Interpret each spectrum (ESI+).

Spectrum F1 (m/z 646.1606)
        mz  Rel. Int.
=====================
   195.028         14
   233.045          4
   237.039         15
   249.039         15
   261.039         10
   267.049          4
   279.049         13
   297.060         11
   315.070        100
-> Ion formula C26H32NO18+; adduct and structure open. (p = 0.98). It comes off at 2.0 min.
Peak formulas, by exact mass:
315.070: C13H15O9+
297.060: C13H13O8+
279.049: C13H11O7+
261.039: C13H9O6+
249.039: C12H9O6+
237.039: C11H9O6+
233.045: C12H9O5+
195.028: C9H7O5+

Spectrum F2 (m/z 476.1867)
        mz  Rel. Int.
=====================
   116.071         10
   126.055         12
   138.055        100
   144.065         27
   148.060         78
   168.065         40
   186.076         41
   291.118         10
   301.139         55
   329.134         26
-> [M+H]+ of C19H29N3O11. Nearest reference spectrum (anNAM)-Ae, CC(=O)NC1C2OCC(O2)C(O)C1OC(C)C(=O)NC(C)C(=O)NC(CCC(=O)O)C(=O)O; the fit is partial, so an isomer is as likely. (Organic acids and derivatives > Carboxylic acids and derivatives). It comes off at 2.1 min.
Peak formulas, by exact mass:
329.134: C14H21N2O7+ loss of C5H9NO4
301.139: C13H21N2O6+ loss of C6H9NO5
186.076: C8H12NO4+
168.065: C8H10NO3+
148.060: C5H10NO4+
144.065: C6H10NO3+
138.055: C7H8NO2+
126.055: C6H8NO2+
116.071: C5H10NO2+

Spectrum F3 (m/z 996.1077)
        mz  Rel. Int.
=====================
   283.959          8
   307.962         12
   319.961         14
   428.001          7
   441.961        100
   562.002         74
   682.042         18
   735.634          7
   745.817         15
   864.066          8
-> No confident match or formula. It comes off at 2.5 min.

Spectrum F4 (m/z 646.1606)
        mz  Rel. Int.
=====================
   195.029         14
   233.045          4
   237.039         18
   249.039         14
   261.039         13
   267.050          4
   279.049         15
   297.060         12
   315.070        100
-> Ion formula C26H32NO18+; adduct and structure open. (p = 0.98). It comes off at 2.5 min.
Peak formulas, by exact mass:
315.070: C13H15O9+
297.060: C13H13O8+
279.049: C13H11O7+
267.050: C12H11O7+
261.039: C13H9O6+
249.039: C12H9O6+
237.039: C11H9O6+
195.029: C9H7O5+

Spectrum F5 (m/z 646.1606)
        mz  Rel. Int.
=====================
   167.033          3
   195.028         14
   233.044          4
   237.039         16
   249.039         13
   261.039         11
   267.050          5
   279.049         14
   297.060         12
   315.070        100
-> Ion formula C26H32NO18+; adduct and structure open. (p = 0.98). It comes off at 2.5 min.
Peak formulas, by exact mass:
315.070: C13H15O9+
297.060: C13H13O8+
279.049: C13H11O7+
267.050: C12H11O7+
261.039: C13H9O6+
249.039: C12H9O6+
237.039: C11H9O6+
233.044: C12H9O5+
195.028: C9H7O5+

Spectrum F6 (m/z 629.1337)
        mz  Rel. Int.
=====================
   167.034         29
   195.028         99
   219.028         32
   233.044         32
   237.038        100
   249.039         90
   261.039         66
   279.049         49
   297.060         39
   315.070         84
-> Ion formula C26H29O18+; adduct and structure open. (p = 0.99). It comes off at 2.5 min.
Peak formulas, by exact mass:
297.060: C13H13O8+
279.049: C13H11O7+
261.039: C13H9O6+
249.039: C12H9O6+
237.038: C11H9O6+
233.044: C12H9O5+
219.028: C11H7O5+
195.028: C9H7O5+
167.034: C8H7O4+

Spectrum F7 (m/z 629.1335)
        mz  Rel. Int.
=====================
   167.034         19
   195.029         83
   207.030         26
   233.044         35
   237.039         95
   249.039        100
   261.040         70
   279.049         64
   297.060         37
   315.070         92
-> Ion formula C26H29O18+; adduct and structure open. (p = 0.99). It comes off at 2.5 min.
Peak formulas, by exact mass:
315.070: C13H15O9+
297.060: C13H13O8+
279.049: C13H11O7+
261.040: C13H9O6+
249.039: C12H9O6+
237.039: C11H9O6+
233.044: C12H9O5+
207.030: C10H7O5+
195.029: C9H7O5+
167.034: C8H7O4+

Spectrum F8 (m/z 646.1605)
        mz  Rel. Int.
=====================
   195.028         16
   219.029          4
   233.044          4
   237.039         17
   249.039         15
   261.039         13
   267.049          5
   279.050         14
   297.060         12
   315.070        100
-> Ion formula C26H32NO18+; adduct and structure open. (p = 0.98). It comes off at 2.5 min.
Peak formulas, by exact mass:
315.070: C13H15O9+
297.060: C13H13O8+
279.050: C13H11O7+
267.049: C12H11O7+
261.039: C13H9O6+
249.039: C12H9O6+
237.039: C11H9O6+
233.044: C12H9O5+
219.029: C11H7O5+
195.028: C9H7O5+

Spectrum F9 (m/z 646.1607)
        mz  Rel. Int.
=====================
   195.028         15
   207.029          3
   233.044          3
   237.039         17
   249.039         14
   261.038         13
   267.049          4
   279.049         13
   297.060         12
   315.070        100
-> Ion formula C26H32NO18+; adduct and structure open. (p = 0.98). It comes off at 2.6 min.
Peak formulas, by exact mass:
315.070: C13H15O9+
297.060: C13H13O8+
279.049: C13H11O7+
267.049: C12H11O7+
249.039: C12H9O6+
237.039: C11H9O6+
195.028: C9H7O5+

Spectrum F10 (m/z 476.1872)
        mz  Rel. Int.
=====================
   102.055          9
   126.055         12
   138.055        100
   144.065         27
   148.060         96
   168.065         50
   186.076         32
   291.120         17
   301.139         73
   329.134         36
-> Level 3: C19H29N3O11 | [M+H]+ | (anNAM)-Ae or isomer | O(C(C)C(=O)NC(C)C(=O)NC(CCC(=O)O)C(=O)O)C1C(O)C2COC(O2)C1NC(C)=O. It comes off at 3.1 min.
Peak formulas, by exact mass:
329.134: C14H21N2O7+ loss of C5H9NO4
301.139: C13H21N2O6+ loss of C6H9NO5
186.076: C8H12NO4+
168.065: C8H10NO3+
148.060: C5H10NO4+
144.065: C6H10NO3+
138.055: C7H8NO2+
126.055: C6H8NO2+
102.055: C4H8NO2+

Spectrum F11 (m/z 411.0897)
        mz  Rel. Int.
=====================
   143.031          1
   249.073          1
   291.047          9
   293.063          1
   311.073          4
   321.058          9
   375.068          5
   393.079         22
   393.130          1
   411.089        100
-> C16H20NaO11+; most likely C16H20O11 as [M+Na]+. No structure assigned. (p = 0.91). It comes off at 3.3 min.
Peak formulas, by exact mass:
411.089: C16H20NaO11+ precursor
393.079: C16H18NaO10+ loss of H2O
321.058: C13H14NaO8+ loss of C3H6O3
311.073: C12H16NaO8+ loss of C4H4O3
293.063: C12H14NaO7+ loss of C4H6O4
291.047: C12H12NaO7+ loss of C4H8O4
249.073: C11H14NaO5+ loss of C5H6O6
143.031: C4H8NaO4+
Chance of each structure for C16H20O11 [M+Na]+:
17% O=C(O)CCC(=O)c1c(O)cc(O)c(C2OC(CO)C(O)C(O)C2O)c1O (in silico)
83% not listed

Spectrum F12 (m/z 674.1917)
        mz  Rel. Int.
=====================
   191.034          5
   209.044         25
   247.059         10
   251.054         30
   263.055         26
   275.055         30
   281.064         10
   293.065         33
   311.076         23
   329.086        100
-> Ion formula C28H36NO18+; adduct and structure open. (p = 0.96). It comes off at 3.4 min.
Peak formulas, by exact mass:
329.086: C14H17O9+
311.076: C14H15O8+
293.065: C14H13O7+
275.055: C14H11O6+
263.055: C13H11O6+
251.054: C12H11O6+
209.044: C10H9O5+
191.034: C10H7O4+

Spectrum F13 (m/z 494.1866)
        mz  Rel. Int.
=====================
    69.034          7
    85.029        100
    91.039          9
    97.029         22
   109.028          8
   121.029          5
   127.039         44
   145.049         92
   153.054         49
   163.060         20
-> C20H32NO13+; most likely C20H28O13 as [M+NH4]+. No structure assigned. (p = 1.00). It comes off at 3.7 min.
Peak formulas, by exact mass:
163.060: C6H11O5+
153.054: C8H9O3+
145.049: C6H9O4+
127.039: C6H7O3+
121.029: C7H5O2+
109.028: C6H5O2+
97.029: C5H5O2+
91.039: C3H7O3+
85.029: C4H5O2+
69.034: C4H5O+
Chance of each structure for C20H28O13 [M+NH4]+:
9% COC(=O)c1ccc(OC2OC(CO)C(O)C(O)C2OC2OC(CO)C(O)C(O)C2O)cc1
7% COC(=O)c1ccc(OC2OC(CO)C(OC3OC(CO)C(O)C(O)C3O)C(O)C2O)cc1
7% COC(=O)c1ccccc1OC1OC(COC2OC(CO)C(O)C(O)C2O)C(O)C(O)C1O (in silico)
4% COC(=O)c1ccccc1OC1OC(CO)C(O)C(O)C1OC1OC(CO)C(O)C(O)C1O
3% COC(=O)c1ccccc1OC1OC(CO)C(OC2OC(CO)C(O)C(O)C2O)C(O)C1O
70% not listed

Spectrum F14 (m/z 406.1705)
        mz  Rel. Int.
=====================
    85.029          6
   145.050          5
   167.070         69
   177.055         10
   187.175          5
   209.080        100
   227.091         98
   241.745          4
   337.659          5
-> C17H28NO10+; most likely C17H24O10 as [M+NH4]+. No structure assigned. Class: Organooxygen compounds. (p = 0.98). It comes off at 3.7 min.
Peak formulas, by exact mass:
227.091: C11H15O5+ loss of C6H13NO5
209.080: C11H13O4+ loss of C6H15NO6
177.055: C10H9O3+
167.070: C9H11O3+
145.050: C6H9O4+
85.029: C4H5O2+
Chance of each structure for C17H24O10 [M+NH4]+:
16% COc1cc(CCC(=O)O)cc(OC)c1OC1OC(CO)C(O)C(O)C1O (in silico)
3% COc1cc(CCC(=O)OC2OC(CO)C(O)C(O)C2O)cc(OC)c1O (in silico)
81% not listed

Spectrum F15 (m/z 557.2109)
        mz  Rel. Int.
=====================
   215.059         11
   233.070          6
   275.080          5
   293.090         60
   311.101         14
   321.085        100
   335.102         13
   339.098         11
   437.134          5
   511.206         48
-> Unassigned. It comes off at 3.7 min.

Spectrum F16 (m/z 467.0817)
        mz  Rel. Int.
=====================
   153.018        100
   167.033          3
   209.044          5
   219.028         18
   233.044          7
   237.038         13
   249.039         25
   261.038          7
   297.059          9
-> Ion formula C20H19O13+; adduct and structure open. (p = 1.00). It comes off at 3.8 min.
Peak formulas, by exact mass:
249.039: C12H9O6+
237.038: C11H9O6+
233.044: C12H9O5+
219.028: C11H7O5+
209.044: C10H9O5+
153.018: C7H5O4+

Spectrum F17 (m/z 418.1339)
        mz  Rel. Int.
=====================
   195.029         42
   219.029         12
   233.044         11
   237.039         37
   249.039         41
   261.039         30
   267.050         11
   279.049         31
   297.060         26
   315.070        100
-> C17H24NO11+; most likely C17H20O11 as [M+NH4]+. No structure assigned. (p = 0.95). It comes off at 3.8 min.
Peak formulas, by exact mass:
315.070: C13H15O9+ loss of C4H9NO2
297.060: C13H13O8+ loss of C4H11NO3
267.050: C12H11O7+ loss of C5H13NO4
237.039: C11H9O6+ loss of C6H15NO5
219.029: C11H7O5+ loss of C6H17NO6
195.029: C9H7O5+

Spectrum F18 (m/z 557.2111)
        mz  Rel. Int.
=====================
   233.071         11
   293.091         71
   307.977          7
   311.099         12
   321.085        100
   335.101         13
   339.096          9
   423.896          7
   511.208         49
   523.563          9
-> No confident match or formula. It comes off at 3.8 min.

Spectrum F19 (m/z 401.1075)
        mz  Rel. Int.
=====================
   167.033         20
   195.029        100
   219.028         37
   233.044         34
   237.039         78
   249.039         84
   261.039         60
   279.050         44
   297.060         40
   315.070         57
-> C17H21O11+; most likely C17H20O11 as [M+H]+. No structure assigned. (p = 0.95). It comes off at 3.8 min.
Peak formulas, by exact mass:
315.070: C13H15O9+ loss of C4H6O2
297.060: C13H13O8+ loss of C4H8O3
279.050: C13H11O7+ loss of C4H10O4
249.039: C12H9O6+ loss of C5H12O5
237.039: C11H9O6+ loss of C6H12O5
233.044: C12H9O5+ loss of C5H12O6
219.028: C11H7O5+ loss of C6H14O6
195.029: C9H7O5+
167.033: C8H7O4+

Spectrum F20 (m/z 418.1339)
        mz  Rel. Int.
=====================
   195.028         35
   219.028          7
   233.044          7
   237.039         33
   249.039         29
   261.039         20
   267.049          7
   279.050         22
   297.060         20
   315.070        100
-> C17H24NO11+; most likely C17H20O11 as [M+NH4]+. No structure assigned. (p = 0.95). It comes off at 3.8 min.
Peak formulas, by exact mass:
315.070: C13H15O9+ loss of C4H9NO2
297.060: C13H13O8+ loss of C4H11NO3
267.049: C12H11O7+ loss of C5H13NO4
237.039: C11H9O6+ loss of C6H15NO5
219.028: C11H7O5+ loss of C6H17NO6
195.028: C9H7O5+

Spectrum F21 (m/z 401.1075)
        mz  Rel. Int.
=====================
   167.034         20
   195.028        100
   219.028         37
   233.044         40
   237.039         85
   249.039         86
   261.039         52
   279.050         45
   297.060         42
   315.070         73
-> C17H21O11+; most likely C17H20O11 as [M+H]+. No structure assigned. (p = 0.93). It comes off at 3.8 min.
Peak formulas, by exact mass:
315.070: C13H15O9+ loss of C4H6O2
297.060: C13H13O8+ loss of C4H8O3
279.050: C13H11O7+ loss of C4H10O4
249.039: C12H9O6+ loss of C5H12O5
237.039: C11H9O6+ loss of C6H12O5
233.044: C12H9O5+ loss of C5H12O6
219.028: C11H7O5+ loss of C6H14O6
195.028: C9H7O5+
167.034: C8H7O4+

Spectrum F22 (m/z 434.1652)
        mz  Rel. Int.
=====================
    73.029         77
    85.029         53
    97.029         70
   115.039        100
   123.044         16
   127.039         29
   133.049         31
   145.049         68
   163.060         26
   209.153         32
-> C18H28NO11+; most likely C18H24O11 as [M+NH4]+. No structure assigned. Class: Organooxygen compounds. (p = 0.98). It comes off at 3.9 min.
Peak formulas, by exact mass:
209.153: C13H21O2+
163.060: C6H11O5+
145.049: C6H9O4+
133.049: C5H9O4+
127.039: C6H7O3+
123.044: C7H7O2+
115.039: C5H7O3+
97.029: C5H5O2+
85.029: C4H5O2+
73.029: C3H5O2+
Chance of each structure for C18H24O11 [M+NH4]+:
49% O=C(OC1OC(COC2OCC(O)C(O)C2O)C(O)C(O)C1O)c1ccccc1
7% Paeonicluside, O=Cc1ccccc1OC1OC(COC2OCC(O)C(O)C2O)C(O)C(O)C1O
44% not listed

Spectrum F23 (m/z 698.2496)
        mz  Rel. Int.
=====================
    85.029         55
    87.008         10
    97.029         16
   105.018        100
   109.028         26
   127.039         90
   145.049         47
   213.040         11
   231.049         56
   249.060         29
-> C28H44NO19+; most likely C28H40O19 as [M+NH4]+. No structure assigned. (p = 0.99). It comes off at 3.9 min.
Peak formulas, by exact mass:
249.060: C9H13O8+
231.049: C9H11O7+
213.040: C9H9O6+
145.049: C6H9O4+
127.039: C6H7O3+
109.028: C6H5O2+
105.018: C3H5O4+
97.029: C5H5O2+
87.008: C3H3O3+
85.029: C4H5O2+

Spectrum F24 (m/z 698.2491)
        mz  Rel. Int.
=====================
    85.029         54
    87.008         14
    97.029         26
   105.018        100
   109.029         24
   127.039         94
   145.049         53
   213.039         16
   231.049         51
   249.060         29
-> C28H44NO19+; most likely C28H40O19 as [M+NH4]+. No structure assigned. (p = 0.99). It comes off at 4.0 min.
Peak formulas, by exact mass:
231.049: C9H11O7+
213.039: C9H9O6+
145.049: C6H9O4+
127.039: C6H7O3+
109.029: C6H5O2+
105.018: C3H5O4+
97.029: C5H5O2+
87.008: C3H3O3+
85.029: C4H5O2+

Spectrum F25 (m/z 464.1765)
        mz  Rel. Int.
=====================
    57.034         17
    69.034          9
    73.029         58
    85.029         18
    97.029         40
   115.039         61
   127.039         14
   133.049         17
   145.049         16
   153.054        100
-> [M+NH4]+ of Gaultherin (C19H26O12); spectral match. COC(=O)c1ccccc1OC1OC(COC2OCC(O)C(O)C2O)C(O)C(O)C1O Isomers are not excluded. (Organic oxygen compounds > Organooxygen compounds). It comes off at 4.0 min.
Peak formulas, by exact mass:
153.054: C8H9O3+
145.049: C6H9O4+
133.049: C5H9O4+
127.039: C6H7O3+
115.039: C5H7O3+
97.029: C5H5O2+
85.029: C4H5O2+
73.029: C3H5O2+
69.034: C4H5O+
57.034: C3H5O+

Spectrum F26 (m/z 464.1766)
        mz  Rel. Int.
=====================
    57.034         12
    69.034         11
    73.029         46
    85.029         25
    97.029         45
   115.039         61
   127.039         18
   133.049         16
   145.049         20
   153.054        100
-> Putatively Gaultherin (C19H26O12, [M+NH4]+): COC(=O)c1ccccc1OC1OC(COC2OCC(O)C(O)C2O)C(O)C(O)C1O A positional isomer or stereoisomer could give the same spectrum. It comes off at 4.0 min.
Peak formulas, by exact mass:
153.054: C8H9O3+
145.049: C6H9O4+
133.049: C5H9O4+
127.039: C6H7O3+
115.039: C5H7O3+
97.029: C5H5O2+
85.029: C4H5O2+
73.029: C3H5O2+
69.034: C4H5O+
57.034: C3H5O+

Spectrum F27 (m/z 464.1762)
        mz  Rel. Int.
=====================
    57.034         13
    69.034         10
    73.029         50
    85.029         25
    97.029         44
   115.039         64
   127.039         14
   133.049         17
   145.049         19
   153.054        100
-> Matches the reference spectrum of Gaultherin. Formula C19H26O12, ion [M+NH4]+, structure COC(=O)c1ccccc1OC1OC(COC2OCC(O)C(O)C2O)C(O)C(O)C1O. Stereochemistry is not determined. Compound class: Organooxygen compounds. It comes off at 4.1 min.
Peak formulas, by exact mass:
153.054: C8H9O3+
145.049: C6H9O4+
133.049: C5H9O4+
127.039: C6H7O3+
115.039: C5H7O3+
97.029: C5H5O2+
85.029: C4H5O2+
73.029: C3H5O2+
69.034: C4H5O+
57.034: C3H5O+

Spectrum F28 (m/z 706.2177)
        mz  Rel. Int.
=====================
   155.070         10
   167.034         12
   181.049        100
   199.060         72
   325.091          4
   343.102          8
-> C29H40NO19+; most likely C29H36O19 as [M+NH4]+. No structure assigned. Class: Tannins. (p = 0.97). It comes off at 4.1 min.
Peak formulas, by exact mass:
343.102: C15H19O9+
199.060: C9H11O5+
181.049: C9H9O4+
167.034: C8H7O4+
155.070: C8H11O3+

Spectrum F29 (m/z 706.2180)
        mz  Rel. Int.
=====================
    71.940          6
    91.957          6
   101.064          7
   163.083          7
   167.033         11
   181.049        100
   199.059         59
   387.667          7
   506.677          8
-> C29H40NO19+; most likely C29H36O19 as [M+NH4]+. No structure assigned. Class: Tannins. (p = 0.94). It comes off at 4.1 min.
Peak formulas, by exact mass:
199.059: C9H11O5+
181.049: C9H9O4+
167.033: C8H7O4+

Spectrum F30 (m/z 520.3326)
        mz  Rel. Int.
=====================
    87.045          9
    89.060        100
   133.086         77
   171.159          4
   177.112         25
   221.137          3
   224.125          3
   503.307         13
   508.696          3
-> Putatively undecaethylene glycol (C22H46O12, [M+NH4]+): C(COCCOCCOCCOCCOCCOCCOCCOCCOCCO)OCCO. It comes off at 4.1 min.
Peak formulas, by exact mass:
503.307: C22H47O12+ loss of NH3
177.112: C8H17O4+
133.086: C6H13O3+
89.060: C4H9O2+
87.045: C4H7O2+

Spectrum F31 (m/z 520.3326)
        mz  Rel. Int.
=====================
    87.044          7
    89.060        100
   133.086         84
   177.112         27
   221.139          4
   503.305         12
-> Level 2: undecaethylene glycol | C22H46O12 | [M+NH4]+ | OCCOCCOCCOCCOCCOCCOCCOCCOCCOCCOCCO. It comes off at 4.1 min.
Peak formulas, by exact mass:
503.305: C22H47O12+ loss of NH3
221.139: C10H21O5+
177.112: C8H17O4+
133.086: C6H13O3+
89.060: C4H9O2+
87.044: C4H7O2+

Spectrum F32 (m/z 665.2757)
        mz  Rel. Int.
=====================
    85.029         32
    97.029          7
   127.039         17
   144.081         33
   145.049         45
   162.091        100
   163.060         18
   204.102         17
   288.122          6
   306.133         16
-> C28H45N2O16+; most likely C28H41NO16 as [M+NH4]+. No structure assigned. (p = 0.99). It comes off at 4.1 min.
Peak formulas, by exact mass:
306.133: C16H20NO5+
204.102: C12H14NO2+
163.060: C6H11O5+
162.091: C10H12NO+
145.049: C6H9O4+
144.081: C10H10N+
127.039: C6H7O3+
97.029: C5H5O2+
85.029: C4H5O2+

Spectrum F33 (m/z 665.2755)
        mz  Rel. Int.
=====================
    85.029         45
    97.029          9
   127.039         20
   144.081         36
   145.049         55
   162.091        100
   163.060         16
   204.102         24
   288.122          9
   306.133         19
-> C28H45N2O16+; most likely C28H41NO16 as [M+NH4]+. No structure assigned. Class: Organooxygen compounds. (p = 0.99). It comes off at 4.1 min.
Peak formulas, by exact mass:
306.133: C16H20NO5+
204.102: C12H14NO2+
163.060: C6H11O5+
162.091: C10H12NO+
145.049: C6H9O4+
144.081: C10H10N+
127.039: C6H7O3+
97.029: C5H5O2+
85.029: C4H5O2+

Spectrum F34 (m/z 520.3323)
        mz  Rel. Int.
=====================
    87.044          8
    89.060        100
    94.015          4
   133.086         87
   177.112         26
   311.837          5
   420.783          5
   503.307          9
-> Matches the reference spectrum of undecaethylene glycol. Formula C22H46O12, ion [M+NH4]+, structure OCCOCCOCCOCCOCCOCCOCCOCCOCCOCCOCCO. It comes off at 4.1 min.
Peak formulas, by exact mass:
503.307: C22H47O12+ loss of NH3
177.112: C8H17O4+
133.086: C6H13O3+
89.060: C4H9O2+
87.044: C4H7O2+

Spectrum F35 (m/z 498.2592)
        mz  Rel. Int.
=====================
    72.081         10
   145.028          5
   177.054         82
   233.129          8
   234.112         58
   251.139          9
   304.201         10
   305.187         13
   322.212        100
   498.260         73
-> Di-feruloyl-spermidine, C27H35N3O6, [M+H]+, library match (level 2). SMILES COc1cc(C=CC(=O)NCCCCNCCCNC(=O)C=Cc2ccc(O)c(OC)c2)ccc1O. Class: Phenols. It comes off at 4.1 min.
Peak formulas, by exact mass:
498.260: C27H36N3O6+ precursor
322.212: C17H28N3O3+ loss of C10H8O3
305.187: C17H25N2O3+ loss of C10H11NO3
234.112: C13H16NO3+
177.054: C10H9O3+ feruloyl acylium
145.028: C9H5O2+

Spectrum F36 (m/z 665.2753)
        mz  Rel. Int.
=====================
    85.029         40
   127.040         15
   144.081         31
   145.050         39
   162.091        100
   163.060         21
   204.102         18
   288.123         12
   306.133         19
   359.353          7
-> C28H45N2O16+; most likely C28H41NO16 as [M+NH4]+. No structure assigned. Class: Organooxygen compounds. (p = 0.98). It comes off at 4.2 min.
Peak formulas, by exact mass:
306.133: C16H20NO5+
288.123: C16H18NO4+
204.102: C12H14NO2+
163.060: C6H11O5+
162.091: C10H12NO+
145.050: C6H9O4+
144.081: C10H10N+
127.040: C6H7O3+
85.029: C4H5O2+

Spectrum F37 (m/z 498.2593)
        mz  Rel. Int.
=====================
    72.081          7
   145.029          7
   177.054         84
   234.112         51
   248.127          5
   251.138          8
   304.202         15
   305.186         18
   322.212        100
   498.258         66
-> Formula C27H35N3O6, ion [M+H]+. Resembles Di-feruloyl-spermidine (COc1cc(C=CC(=O)NCCCCNCCCNC(=O)C=Cc2ccc(O)c(OC)c2)ccc1O) but not peak for peak; possibly an isomer. It comes off at 4.2 min.
Peak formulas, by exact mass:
498.258: C27H36N3O6+ precursor
322.212: C17H28N3O3+ loss of C10H8O3
305.186: C17H25N2O3+ loss of C10H11NO3
234.112: C13H16NO3+
177.054: C10H9O3+
145.029: C9H5O2+

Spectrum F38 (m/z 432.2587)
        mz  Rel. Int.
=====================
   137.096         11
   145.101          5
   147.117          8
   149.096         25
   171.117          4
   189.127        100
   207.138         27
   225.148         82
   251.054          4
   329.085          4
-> Ion formula C21H38NO8+; adduct and structure open. (p = 0.96). It comes off at 4.2 min.
Peak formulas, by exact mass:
225.148: C13H21O3+
207.138: C13H19O2+
189.127: C13H17O+
171.117: C13H15+
149.096: C10H13O+
147.117: C11H15+
145.101: C11H13+
137.096: C9H13O+

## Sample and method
Species: Ardisia crenata
Acquired on: Orbitrap Fusion
Setting: botanical garden, adult live plants
Material: stem
Study: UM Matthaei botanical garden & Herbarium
Keywords: Plant peptides
